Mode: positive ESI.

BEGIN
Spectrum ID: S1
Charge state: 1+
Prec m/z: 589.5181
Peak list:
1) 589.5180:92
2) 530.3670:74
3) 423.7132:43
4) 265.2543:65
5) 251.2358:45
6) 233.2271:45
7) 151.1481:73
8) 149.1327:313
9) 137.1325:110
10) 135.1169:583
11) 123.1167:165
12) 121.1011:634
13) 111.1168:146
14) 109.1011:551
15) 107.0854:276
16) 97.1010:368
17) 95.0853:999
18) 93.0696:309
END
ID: Ion C38H69O4+, likely [M+H-H2O]+ of C38H70O5; structure open. It comes off at 2736 s.
Assigned peaks: m/z 93.0696 C7H9+; m/z 95.0853 C7H11+; m/z 97.1010 C7H13+; m/z 107.0854 C8H11+; m/z 109.1011 C8H13+; m/z 111.1168 C8H15+; m/z 121.1011 C9H13+; m/z 123.1167 C9H15+; m/z 135.1169 C10H15+; m/z 137.1325 C10H17+; m/z 149.1327 C11H17+; m/z 151.1481 C11H19+; m/z 233.2271 C17H29+; m/z 251.2358 C17H31O+; m/z 589.5180 C38H69O4+ precursor

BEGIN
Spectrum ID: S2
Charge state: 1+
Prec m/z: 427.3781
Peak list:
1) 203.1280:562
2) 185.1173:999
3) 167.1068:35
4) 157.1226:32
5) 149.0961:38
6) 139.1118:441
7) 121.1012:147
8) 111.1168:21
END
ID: Ion C26H51O4+, likely [M+H]+ of C26H50O4; structure open. It comes off at 2832 s.
Possible structures for C26H50O4 [M+H]+ (probability): bis (2ethylhexyl) sebacate, CCCCC(CC)COC(=O)CCCCCCCCC(=O)OCC(CC)CCCC: 0.22; Dioctyl sebacate, CCCCCCCCOC(=O)CCCCCCCCC(=O)OCCCCCCCC: 0.09; something else: 0.69
Assigned peaks: m/z 121.1012 C9H13+; m/z 139.1118 C9H15O+; m/z 185.1173 C10H17O3+; m/z 203.1280 C10H19O4+

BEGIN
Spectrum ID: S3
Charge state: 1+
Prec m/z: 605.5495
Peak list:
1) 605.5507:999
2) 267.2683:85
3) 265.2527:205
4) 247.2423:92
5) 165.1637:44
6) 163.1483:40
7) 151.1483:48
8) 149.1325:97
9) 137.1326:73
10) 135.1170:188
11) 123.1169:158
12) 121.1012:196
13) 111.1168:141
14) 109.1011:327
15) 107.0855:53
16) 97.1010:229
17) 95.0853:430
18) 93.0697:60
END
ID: Ion C39H73O4+, likely [M+H-H2O]+ of C39H74O5; structure open. It comes off at 3186 s.
Assigned peaks: m/z 93.0697 C7H9+; m/z 95.0853 C7H11+; m/z 97.1010 C7H13+; m/z 107.0855 C8H11+; m/z 109.1011 C8H13+; m/z 111.1168 C8H15+; m/z 121.1012 C9H13+; m/z 123.1169 C9H15+; m/z 135.1170 C10H15+; m/z 137.1326 C10H17+; m/z 149.1325 C11H17+; m/z 151.1483 C11H19+; m/z 163.1483 C12H19+; m/z 165.1637 C12H21+; m/z 247.2423 C18H31+; m/z 265.2527 C18H33O+; m/z 267.2683 C18H35O+; m/z 605.5507 C39H73O4+ precursor

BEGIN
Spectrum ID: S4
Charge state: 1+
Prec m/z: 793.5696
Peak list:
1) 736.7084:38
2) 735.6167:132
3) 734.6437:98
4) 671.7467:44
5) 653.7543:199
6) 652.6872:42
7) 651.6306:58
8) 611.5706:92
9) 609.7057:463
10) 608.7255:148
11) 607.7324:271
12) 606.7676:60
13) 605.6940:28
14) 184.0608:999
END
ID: Unknown. It comes off at 3208 s.

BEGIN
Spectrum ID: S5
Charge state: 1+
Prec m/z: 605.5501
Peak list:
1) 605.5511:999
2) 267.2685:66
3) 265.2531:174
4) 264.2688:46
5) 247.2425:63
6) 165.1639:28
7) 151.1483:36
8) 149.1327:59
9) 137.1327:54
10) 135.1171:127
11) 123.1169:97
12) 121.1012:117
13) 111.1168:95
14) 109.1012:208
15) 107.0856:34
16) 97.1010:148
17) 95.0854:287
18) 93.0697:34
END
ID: Ion C39H73O4+, likely [M+H-H2O]+ of C39H74O5; structure open. It comes off at 3250 s.
Assigned peaks: m/z 93.0697 C7H9+; m/z 95.0854 C7H11+; m/z 97.1010 C7H13+; m/z 107.0856 C8H11+; m/z 109.1012 C8H13+; m/z 111.1168 C8H15+; m/z 121.1012 C9H13+; m/z 123.1169 C9H15+; m/z 135.1171 C10H15+; m/z 137.1327 C10H17+; m/z 149.1327 C11H17+; m/z 151.1483 C11H19+; m/z 165.1639 C12H21+; m/z 247.2425 C18H31+; m/z 265.2531 C18H33O+; m/z 267.2685 C18H35O+; m/z 605.5511 C39H73O4+ precursor

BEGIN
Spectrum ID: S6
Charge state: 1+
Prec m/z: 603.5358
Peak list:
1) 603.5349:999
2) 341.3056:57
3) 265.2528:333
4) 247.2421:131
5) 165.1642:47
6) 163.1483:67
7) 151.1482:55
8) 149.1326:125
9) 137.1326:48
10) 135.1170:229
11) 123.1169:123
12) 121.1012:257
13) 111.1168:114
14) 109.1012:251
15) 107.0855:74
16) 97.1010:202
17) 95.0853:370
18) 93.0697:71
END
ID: Ion C39H71O4+, likely [M+H-H2O]+ of C39H72O5; structure open. It comes off at 3013 s.
Assigned peaks: m/z 93.0697 C7H9+; m/z 95.0853 C7H11+; m/z 97.1010 C7H13+; m/z 107.0855 C8H11+; m/z 109.1012 C8H13+; m/z 111.1168 C8H15+; m/z 121.1012 C9H13+; m/z 123.1169 C9H15+; m/z 135.1170 C10H15+; m/z 137.1326 C10H17+; m/z 149.1326 C11H17+; m/z 151.1482 C11H19+; m/z 163.1483 C12H19+; m/z 165.1642 C12H21+; m/z 247.2421 C18H31+; m/z 265.2528 C18H33O+; m/z 341.3056 C21H41O3+; m/z 603.5349 C39H71O4+ precursor

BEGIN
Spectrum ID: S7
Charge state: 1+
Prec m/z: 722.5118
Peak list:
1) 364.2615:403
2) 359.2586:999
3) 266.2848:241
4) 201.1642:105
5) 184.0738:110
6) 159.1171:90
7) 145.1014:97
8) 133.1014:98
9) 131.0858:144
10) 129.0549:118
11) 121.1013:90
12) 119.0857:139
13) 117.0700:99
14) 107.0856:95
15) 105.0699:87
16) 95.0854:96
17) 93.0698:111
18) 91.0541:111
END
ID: Lipid PE O-36:6 (C41H72NO7P, [M+H]+), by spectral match. It comes off at 3201 s.
Assigned peaks: m/z 91.0541 C7H7+; m/z 93.0698 C7H9+; m/z 95.0854 C7H11+; m/z 105.0699 C8H9+; m/z 107.0856 C8H11+; m/z 117.0700 C9H9+; m/z 119.0857 C9H11+; m/z 121.1013 C9H13+; m/z 129.0549 C6H9O3+; m/z 131.0858 C10H11+; m/z 133.1014 C10H13+; m/z 145.1014 C11H13+; m/z 159.1171 C12H15+; m/z 184.0738 C5H15NO4P+; m/z 201.1642 C15H21+; m/z 266.2848 C18H36N+; m/z 359.2586 C23H35O3+; m/z 364.2615 C18H39NO4P+

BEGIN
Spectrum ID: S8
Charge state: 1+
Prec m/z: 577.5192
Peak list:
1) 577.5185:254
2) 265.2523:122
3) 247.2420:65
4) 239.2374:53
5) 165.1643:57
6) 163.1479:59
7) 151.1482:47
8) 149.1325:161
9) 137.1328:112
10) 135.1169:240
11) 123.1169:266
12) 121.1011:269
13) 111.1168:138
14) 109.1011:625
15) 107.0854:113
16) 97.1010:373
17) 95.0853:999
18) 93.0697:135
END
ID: The ion is C37H69O4+. Likely class: Glycerolipids. It comes off at 2821 s.
Assigned peaks: m/z 93.0697 C7H9+; m/z 95.0853 C7H11+; m/z 97.1010 C7H13+; m/z 107.0854 C8H11+; m/z 109.1011 C8H13+; m/z 111.1168 C8H15+; m/z 121.1011 C9H13+; m/z 123.1169 C9H15+; m/z 135.1169 C10H15+; m/z 137.1328 C10H17+; m/z 149.1325 C11H17+; m/z 151.1482 C11H19+; m/z 163.1479 C12H19+; m/z 165.1643 C12H21+; m/z 239.2374 C16H31O+; m/z 247.2420 C18H31+; m/z 265.2523 C18H33O+; m/z 577.5185 C37H69O4+ precursor

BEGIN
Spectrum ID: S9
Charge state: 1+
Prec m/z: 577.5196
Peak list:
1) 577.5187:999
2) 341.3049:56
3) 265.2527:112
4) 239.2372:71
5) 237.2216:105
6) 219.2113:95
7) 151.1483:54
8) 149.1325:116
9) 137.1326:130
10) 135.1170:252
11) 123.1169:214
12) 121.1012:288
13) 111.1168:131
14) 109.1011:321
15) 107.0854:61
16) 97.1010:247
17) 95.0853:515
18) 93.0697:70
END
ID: The ion is C37H69O4+. Likely class: Glycerolipids. It comes off at 3012 s.
Assigned peaks: m/z 93.0697 C7H9+; m/z 95.0853 C7H11+; m/z 97.1010 C7H13+; m/z 107.0854 C8H11+; m/z 109.1011 C8H13+; m/z 111.1168 C8H15+; m/z 121.1012 C9H13+; m/z 123.1169 C9H15+; m/z 135.1170 C10H15+; m/z 137.1326 C10H17+; m/z 149.1325 C11H17+; m/z 151.1483 C11H19+; m/z 219.2113 C16H27+; m/z 237.2216 C16H29O+; m/z 239.2372 C16H31O+; m/z 265.2527 C18H33O+; m/z 341.3049 C21H41O3+; m/z 577.5187 C37H69O4+ precursor

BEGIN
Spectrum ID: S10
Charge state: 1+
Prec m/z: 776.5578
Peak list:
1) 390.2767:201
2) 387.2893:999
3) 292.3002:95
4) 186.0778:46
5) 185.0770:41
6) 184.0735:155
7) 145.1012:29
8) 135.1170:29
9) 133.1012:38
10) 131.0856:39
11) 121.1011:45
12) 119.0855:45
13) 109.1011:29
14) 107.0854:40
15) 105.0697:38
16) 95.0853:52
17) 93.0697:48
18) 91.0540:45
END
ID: The ion is C45H79NO7P+. It comes off at 3371 s.
Assigned peaks: m/z 91.0540 C7H7+; m/z 93.0697 C7H9+; m/z 95.0853 C7H11+; m/z 107.0854 C8H11+; m/z 119.0855 C9H11+; m/z 121.1011 C9H13+; m/z 184.0735 C5H15NO4P+; m/z 292.3002 C20H38N+; m/z 387.2893 C25H39O3+; m/z 390.2767 C20H41NO4P+

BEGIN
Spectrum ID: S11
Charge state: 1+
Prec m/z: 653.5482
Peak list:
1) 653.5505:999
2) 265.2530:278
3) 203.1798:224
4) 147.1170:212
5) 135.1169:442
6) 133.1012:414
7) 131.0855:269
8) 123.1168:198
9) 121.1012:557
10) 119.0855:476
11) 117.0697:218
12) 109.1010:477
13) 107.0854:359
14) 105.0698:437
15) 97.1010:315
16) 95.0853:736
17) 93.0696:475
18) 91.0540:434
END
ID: The ion is C43H73O4+. Likely class: Glycerolipids. It comes off at 2902 s.
Assigned peaks: m/z 91.0540 C7H7+; m/z 93.0696 C7H9+; m/z 95.0853 C7H11+; m/z 97.1010 C7H13+; m/z 105.0698 C8H9+; m/z 107.0854 C8H11+; m/z 109.1010 C8H13+; m/z 117.0697 C9H9+; m/z 119.0855 C9H11+; m/z 121.1012 C9H13+; m/z 123.1168 C9H15+; m/z 131.0855 C10H11+; m/z 133.1012 C10H13+; m/z 135.1169 C10H15+; m/z 147.1170 C11H15+; m/z 203.1798 C15H23+; m/z 265.2530 C18H33O+; m/z 653.5505 C43H73O4+ precursor

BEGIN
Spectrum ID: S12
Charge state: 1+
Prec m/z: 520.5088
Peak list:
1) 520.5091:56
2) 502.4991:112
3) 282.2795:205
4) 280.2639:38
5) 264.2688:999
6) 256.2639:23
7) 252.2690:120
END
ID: Fragments are those of a ceramide. Mass fits Cer 18:1;O2/16:0, C34H67NO3, as [M+H-H2O]+. It comes off at 3134 s.
Assigned peaks: m/z 252.2690 C17H34N+; m/z 264.2688 C18H34N+; m/z 282.2795 C18H36NO+; m/z 502.4991 C34H64NO+ (H2O lost); m/z 520.5091 C34H66NO2+ precursor

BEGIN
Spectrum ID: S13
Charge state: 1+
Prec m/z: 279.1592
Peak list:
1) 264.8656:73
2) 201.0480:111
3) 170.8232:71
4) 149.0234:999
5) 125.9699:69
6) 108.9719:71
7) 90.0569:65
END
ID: Ion C16H23O4+, likely [M+H]+ of C16H22O4; structure open. Likely class: Benzene and substituted derivatives. It comes off at 2799 s.
Possible structures for C16H22O4 [M+H]+ (probability): Octyl hydrogen phthalate, CCCCCCCCOC(=O)c1ccccc1C(=O)O: 0.30; Diisobutyl phthalate, CC(C)COC(=O)c1ccccc1C(=O)OCC(C)C: 0.07; Dibutyl phthalate, CCCCOC(=O)c1ccccc1C(=O)OCCCC: 0.05; 2-Methyl butyl propyl phthalate, CCCOC(=O)c1ccccc1C(=O)OCC(C)CC: 0.03; something else: 0.55
Assigned peaks: m/z 149.0234 C8H5O3+ (C8H18O lost)

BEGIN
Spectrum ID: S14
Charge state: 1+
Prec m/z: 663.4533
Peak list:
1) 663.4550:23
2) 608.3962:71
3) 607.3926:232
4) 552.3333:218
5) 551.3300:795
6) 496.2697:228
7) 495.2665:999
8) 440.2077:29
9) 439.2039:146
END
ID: [M+H]+, C42H63O4P, CC(C)(C)c1ccc(OP(=O)(Oc2ccc(C(C)(C)C)cc2C(C)(C)C)Oc2ccc(C(C)(C)C)cc2C(C)(C)C)c(C(C)(C)C)c1, Tris(2,4-di-tert-butylphenyl)phosphate [level 2]. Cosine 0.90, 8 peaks. It comes off at 3508 s.
Assigned peaks: m/z 439.2039 C26H32O4P+; m/z 495.2665 C30H40O4P+ (C12H24 lost); m/z 551.3300 C34H48O4P+ (C8H16 lost); m/z 607.3926 C38H56O4P+ (C4H8 lost); m/z 663.4550 C42H64O4P+ precursor

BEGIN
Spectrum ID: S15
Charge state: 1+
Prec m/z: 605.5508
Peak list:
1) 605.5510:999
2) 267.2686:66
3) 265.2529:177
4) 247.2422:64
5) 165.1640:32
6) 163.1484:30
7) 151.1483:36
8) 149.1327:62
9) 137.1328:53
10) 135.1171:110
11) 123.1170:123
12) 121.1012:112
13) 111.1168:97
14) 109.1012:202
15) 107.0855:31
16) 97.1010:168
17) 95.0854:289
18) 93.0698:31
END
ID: Ion C39H73O4+, likely [M+H-H2O]+ of C39H74O5; structure open. It comes off at 3109 s.
Assigned peaks: m/z 93.0698 C7H9+; m/z 95.0854 C7H11+; m/z 97.1010 C7H13+; m/z 107.0855 C8H11+; m/z 109.1012 C8H13+; m/z 111.1168 C8H15+; m/z 121.1012 C9H13+; m/z 123.1170 C9H15+; m/z 135.1171 C10H15+; m/z 137.1328 C10H17+; m/z 149.1327 C11H17+; m/z 151.1483 C11H19+; m/z 163.1484 C12H19+; m/z 165.1640 C12H21+; m/z 247.2422 C18H31+; m/z 265.2529 C18H33O+; m/z 267.2686 C18H35O+; m/z 605.5510 C39H73O4+ precursor

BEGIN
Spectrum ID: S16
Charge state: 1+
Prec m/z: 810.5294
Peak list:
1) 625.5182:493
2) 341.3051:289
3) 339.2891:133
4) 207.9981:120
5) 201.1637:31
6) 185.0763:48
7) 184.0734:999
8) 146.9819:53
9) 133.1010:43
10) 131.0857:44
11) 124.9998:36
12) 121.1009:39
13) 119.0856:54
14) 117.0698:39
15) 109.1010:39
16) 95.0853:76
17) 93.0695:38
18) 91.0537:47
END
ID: Ion C44H77NO10P+, likely [M+H]+ of C44H76NO10P; structure open. It comes off at 2865 s.
Assigned peaks: m/z 91.0537 C7H7+; m/z 95.0853 C7H11+; m/z 119.0856 C9H11+; m/z 131.0857 C10H11+; m/z 133.1010 C10H13+; m/z 184.0734 C5H15NO4P+; m/z 339.2891 C21H39O3+; m/z 341.3051 C21H41O3+

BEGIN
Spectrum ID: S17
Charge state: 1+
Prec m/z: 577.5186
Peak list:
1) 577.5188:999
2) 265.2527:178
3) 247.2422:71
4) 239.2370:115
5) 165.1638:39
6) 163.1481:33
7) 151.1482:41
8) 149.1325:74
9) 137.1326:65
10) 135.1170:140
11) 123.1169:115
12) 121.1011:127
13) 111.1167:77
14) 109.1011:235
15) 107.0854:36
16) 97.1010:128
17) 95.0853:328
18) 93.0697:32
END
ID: The ion is C37H69O4+. It comes off at 3379 s.
Assigned peaks: m/z 93.0697 C7H9+; m/z 95.0853 C7H11+; m/z 97.1010 C7H13+; m/z 107.0854 C8H11+; m/z 109.1011 C8H13+; m/z 111.1167 C8H15+; m/z 121.1011 C9H13+; m/z 123.1169 C9H15+; m/z 135.1170 C10H15+; m/z 137.1326 C10H17+; m/z 149.1325 C11H17+; m/z 151.1482 C11H19+; m/z 163.1481 C12H19+; m/z 165.1638 C12H21+; m/z 239.2370 C16H31O+; m/z 247.2422 C18H31+; m/z 265.2527 C18H33O+; m/z 577.5188 C37H69O4+ precursor

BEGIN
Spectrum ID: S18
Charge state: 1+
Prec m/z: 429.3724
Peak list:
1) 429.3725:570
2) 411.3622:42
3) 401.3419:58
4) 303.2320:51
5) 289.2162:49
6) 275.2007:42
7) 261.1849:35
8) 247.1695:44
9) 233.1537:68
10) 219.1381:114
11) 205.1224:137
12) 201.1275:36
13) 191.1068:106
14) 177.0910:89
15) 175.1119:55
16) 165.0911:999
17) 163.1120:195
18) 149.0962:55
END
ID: The ion is C29H49O2+. Likely class: Prenol lipids. It comes off at 2752 s.
Assigned peaks: m/z 149.0962 C10H13O+; m/z 163.1120 C11H15O+; m/z 165.0911 C10H13O2+; m/z 175.1119 C12H15O+; m/z 177.0910 C11H13O2+; m/z 191.1068 C12H15O2+; m/z 205.1224 C13H17O2+; m/z 219.1381 C14H19O2+; m/z 233.1537 C15H21O2+ (C14H28 lost); m/z 247.1695 C16H23O2+ (C13H26 lost); m/z 275.2007 C18H27O2+ (C11H22 lost); m/z 289.2162 C19H29O2+ (C10H20 lost); m/z 303.2320 C20H31O2+ (C9H18 lost); m/z 401.3419 C27H45O2+ (C2H4 lost); m/z 411.3622 C29H47O+ (H2O lost); m/z 429.3725 C29H49O2+ precursor

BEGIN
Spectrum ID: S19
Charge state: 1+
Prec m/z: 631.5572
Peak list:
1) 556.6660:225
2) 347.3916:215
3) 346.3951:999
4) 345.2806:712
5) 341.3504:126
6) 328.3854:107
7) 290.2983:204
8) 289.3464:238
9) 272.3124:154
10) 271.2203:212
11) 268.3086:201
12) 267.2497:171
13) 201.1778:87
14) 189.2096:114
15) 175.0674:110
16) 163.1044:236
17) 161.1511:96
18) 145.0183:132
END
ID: Unknown. It comes off at 3038 s.

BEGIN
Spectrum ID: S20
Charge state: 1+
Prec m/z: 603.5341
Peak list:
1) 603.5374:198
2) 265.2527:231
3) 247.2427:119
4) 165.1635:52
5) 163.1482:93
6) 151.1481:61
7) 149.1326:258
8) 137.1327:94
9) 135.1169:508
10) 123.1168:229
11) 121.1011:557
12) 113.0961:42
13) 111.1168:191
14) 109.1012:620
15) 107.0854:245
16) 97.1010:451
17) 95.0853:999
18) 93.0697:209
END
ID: Ion C39H71O4+, likely [M+H-H2O]+ of C39H72O5; structure open. Likely class: Glycerolipids. It comes off at 2876 s.
Assigned peaks: m/z 93.0697 C7H9+; m/z 95.0853 C7H11+; m/z 97.1010 C7H13+; m/z 107.0854 C8H11+; m/z 109.1012 C8H13+; m/z 111.1168 C8H15+; m/z 113.0961 C7H13O+; m/z 121.1011 C9H13+; m/z 123.1168 C9H15+; m/z 135.1169 C10H15+; m/z 137.1327 C10H17+; m/z 149.1326 C11H17+; m/z 151.1481 C11H19+; m/z 163.1482 C12H19+; m/z 165.1635 C12H21+; m/z 247.2427 C18H31+; m/z 265.2527 C18H33O+; m/z 603.5374 C39H71O4+ precursor

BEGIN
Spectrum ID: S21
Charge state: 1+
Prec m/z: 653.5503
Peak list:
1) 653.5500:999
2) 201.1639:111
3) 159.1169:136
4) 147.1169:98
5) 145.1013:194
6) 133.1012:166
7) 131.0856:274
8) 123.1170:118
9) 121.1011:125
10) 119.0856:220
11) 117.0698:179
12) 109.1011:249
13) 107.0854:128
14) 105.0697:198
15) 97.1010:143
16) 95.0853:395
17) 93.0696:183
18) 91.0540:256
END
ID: The ion is C43H73O4+. It comes off at 2960 s.
Assigned peaks: m/z 91.0540 C7H7+; m/z 93.0696 C7H9+; m/z 95.0853 C7H11+; m/z 97.1010 C7H13+; m/z 105.0697 C8H9+; m/z 107.0854 C8H11+; m/z 109.1011 C8H13+; m/z 117.0698 C9H9+; m/z 119.0856 C9H11+; m/z 121.1011 C9H13+; m/z 123.1170 C9H15+; m/z 131.0856 C10H11+; m/z 133.1012 C10H13+; m/z 145.1013 C11H13+; m/z 147.1169 C11H15+; m/z 159.1169 C12H15+; m/z 201.1639 C15H21+; m/z 653.5500 C43H73O4+ precursor

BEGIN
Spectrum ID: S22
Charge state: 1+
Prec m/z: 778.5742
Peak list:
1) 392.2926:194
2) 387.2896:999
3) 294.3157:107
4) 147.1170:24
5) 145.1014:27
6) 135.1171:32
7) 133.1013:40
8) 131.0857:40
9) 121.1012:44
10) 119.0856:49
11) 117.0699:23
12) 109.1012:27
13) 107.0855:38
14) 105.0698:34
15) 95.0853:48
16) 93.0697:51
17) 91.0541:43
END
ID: The ion is C45H81NO7P+. Likely class: Glycerophospholipids. It comes off at 3538 s.
Assigned peaks: m/z 91.0541 C7H7+; m/z 93.0697 C7H9+; m/z 95.0853 C7H11+; m/z 119.0856 C9H11+; m/z 121.1012 C9H13+; m/z 131.0857 C10H11+; m/z 133.1013 C10H13+; m/z 294.3157 C20H40N+; m/z 387.2896 C25H39O3+; m/z 392.2926 C20H43NO4P+

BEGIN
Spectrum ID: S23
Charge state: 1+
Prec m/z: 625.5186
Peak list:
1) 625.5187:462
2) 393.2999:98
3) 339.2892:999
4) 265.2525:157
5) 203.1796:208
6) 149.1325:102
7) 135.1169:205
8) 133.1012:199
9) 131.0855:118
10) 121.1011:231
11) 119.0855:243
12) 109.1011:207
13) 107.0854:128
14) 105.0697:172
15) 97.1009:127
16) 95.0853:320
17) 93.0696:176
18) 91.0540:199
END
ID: Ion C41H69O4+, likely [M+H-H2O]+ of C41H70O5; structure open. It comes off at 3252 s.
Assigned peaks: m/z 91.0540 C7H7+; m/z 93.0696 C7H9+; m/z 95.0853 C7H11+; m/z 97.1009 C7H13+; m/z 105.0697 C8H9+; m/z 107.0854 C8H11+; m/z 109.1011 C8H13+; m/z 119.0855 C9H11+; m/z 121.1011 C9H13+; m/z 131.0855 C10H11+; m/z 133.1012 C10H13+; m/z 135.1169 C10H15+; m/z 149.1325 C11H17+; m/z 203.1796 C15H23+; m/z 265.2525 C18H33O+; m/z 339.2892 C21H39O3+; m/z 393.2999 C24H41O4+; m/z 625.5187 C41H69O4+ precursor

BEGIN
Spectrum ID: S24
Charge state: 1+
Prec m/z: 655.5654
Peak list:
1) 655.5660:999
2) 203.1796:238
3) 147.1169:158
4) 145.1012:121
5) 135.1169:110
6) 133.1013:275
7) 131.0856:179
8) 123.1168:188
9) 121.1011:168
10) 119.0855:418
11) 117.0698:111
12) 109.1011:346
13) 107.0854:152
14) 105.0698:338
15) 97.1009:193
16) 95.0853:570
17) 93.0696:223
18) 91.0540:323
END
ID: Ion C43H75O4+, likely [M+H-H2O]+ of C43H76O5; structure open. It comes off at 3104 s.
Assigned peaks: m/z 91.0540 C7H7+; m/z 93.0696 C7H9+; m/z 95.0853 C7H11+; m/z 97.1009 C7H13+; m/z 105.0698 C8H9+; m/z 107.0854 C8H11+; m/z 109.1011 C8H13+; m/z 117.0698 C9H9+; m/z 119.0855 C9H11+; m/z 121.1011 C9H13+; m/z 123.1168 C9H15+; m/z 131.0856 C10H11+; m/z 133.1013 C10H13+; m/z 135.1169 C10H15+; m/z 145.1012 C11H13+; m/z 147.1169 C11H15+; m/z 203.1796 C15H23+; m/z 655.5660 C43H75O4+ precursor

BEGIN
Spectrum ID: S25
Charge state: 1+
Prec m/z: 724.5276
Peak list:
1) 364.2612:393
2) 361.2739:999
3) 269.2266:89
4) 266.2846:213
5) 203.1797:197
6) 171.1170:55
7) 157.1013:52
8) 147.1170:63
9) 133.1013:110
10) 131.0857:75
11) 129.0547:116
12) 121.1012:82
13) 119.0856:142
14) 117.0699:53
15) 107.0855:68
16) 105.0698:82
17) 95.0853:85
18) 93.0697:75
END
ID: The ion is C41H75NO7P+. It comes off at 3328 s.
Assigned peaks: m/z 93.0697 C7H9+; m/z 95.0853 C7H11+; m/z 105.0698 C8H9+; m/z 107.0855 C8H11+; m/z 117.0699 C9H9+; m/z 119.0856 C9H11+; m/z 121.1012 C9H13+; m/z 129.0547 C6H9O3+; m/z 131.0857 C10H11+; m/z 133.1013 C10H13+; m/z 147.1170 C11H15+; m/z 157.1013 C12H13+; m/z 171.1170 C13H15+; m/z 203.1797 C15H23+; m/z 266.2846 C18H36N+; m/z 269.2266 C20H29+; m/z 361.2739 C23H37O3+; m/z 364.2612 C18H39NO4P+

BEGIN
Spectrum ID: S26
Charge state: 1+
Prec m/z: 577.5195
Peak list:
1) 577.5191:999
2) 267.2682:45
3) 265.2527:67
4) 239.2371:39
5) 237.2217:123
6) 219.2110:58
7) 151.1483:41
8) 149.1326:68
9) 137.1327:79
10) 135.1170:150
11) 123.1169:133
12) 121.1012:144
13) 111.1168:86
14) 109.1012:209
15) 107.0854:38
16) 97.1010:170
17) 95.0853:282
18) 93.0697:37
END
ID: The ion is C37H69O4+. It comes off at 2879 s.
Assigned peaks: m/z 93.0697 C7H9+; m/z 95.0853 C7H11+; m/z 97.1010 C7H13+; m/z 107.0854 C8H11+; m/z 109.1012 C8H13+; m/z 111.1168 C8H15+; m/z 121.1012 C9H13+; m/z 123.1169 C9H15+; m/z 135.1170 C10H15+; m/z 137.1327 C10H17+; m/z 149.1326 C11H17+; m/z 151.1483 C11H19+; m/z 219.2110 C16H27+; m/z 237.2217 C16H29O+; m/z 239.2371 C16H31O+; m/z 265.2527 C18H33O+; m/z 267.2682 C18H35O+; m/z 577.5191 C37H69O4+ precursor

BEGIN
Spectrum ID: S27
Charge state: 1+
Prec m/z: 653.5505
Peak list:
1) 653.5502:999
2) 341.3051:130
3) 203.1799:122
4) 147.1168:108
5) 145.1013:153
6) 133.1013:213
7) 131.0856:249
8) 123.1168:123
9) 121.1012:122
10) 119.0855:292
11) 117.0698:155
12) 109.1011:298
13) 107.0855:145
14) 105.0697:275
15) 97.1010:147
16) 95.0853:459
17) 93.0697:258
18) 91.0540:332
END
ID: The ion is C43H73O4+. It comes off at 3056 s.
Assigned peaks: m/z 91.0540 C7H7+; m/z 93.0697 C7H9+; m/z 95.0853 C7H11+; m/z 97.1010 C7H13+; m/z 105.0697 C8H9+; m/z 107.0855 C8H11+; m/z 109.1011 C8H13+; m/z 117.0698 C9H9+; m/z 119.0855 C9H11+; m/z 121.1012 C9H13+; m/z 123.1168 C9H15+; m/z 131.0856 C10H11+; m/z 133.1013 C10H13+; m/z 145.1013 C11H13+; m/z 147.1168 C11H15+; m/z 203.1799 C15H23+; m/z 341.3051 C21H41O3+; m/z 653.5502 C43H73O4+ precursor

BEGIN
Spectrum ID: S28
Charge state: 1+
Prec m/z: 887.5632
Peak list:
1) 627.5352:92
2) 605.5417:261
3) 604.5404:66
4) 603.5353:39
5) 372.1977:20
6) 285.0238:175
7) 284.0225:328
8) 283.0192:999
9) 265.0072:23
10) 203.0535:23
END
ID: Ion C45H85NaO13P+, likely [M+Na]+ of C45H85O13P; structure open. Likely class: Glycerophospholipids. It comes off at 2886 s.
Assigned peaks: m/z 283.0192 C6H13NaO9P+

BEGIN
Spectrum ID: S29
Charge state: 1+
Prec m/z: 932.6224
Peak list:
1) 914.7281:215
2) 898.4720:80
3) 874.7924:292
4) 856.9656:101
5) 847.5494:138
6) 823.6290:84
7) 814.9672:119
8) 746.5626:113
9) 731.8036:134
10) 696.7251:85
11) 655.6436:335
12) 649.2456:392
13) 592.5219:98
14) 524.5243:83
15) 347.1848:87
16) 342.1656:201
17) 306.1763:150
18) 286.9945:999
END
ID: Unassigned. It comes off at 3114 s.

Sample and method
Sample origin: Homo sapiens
MS platform: LTQ Orbitrap Velos
Run details: material: primary lung fibroblasts; time: 24 h; method: lipidomics LC-MS/MS, positive mode, HSS T3, LTQ Orbitrap Velos; treatment: icMERS-CoV infection
Study: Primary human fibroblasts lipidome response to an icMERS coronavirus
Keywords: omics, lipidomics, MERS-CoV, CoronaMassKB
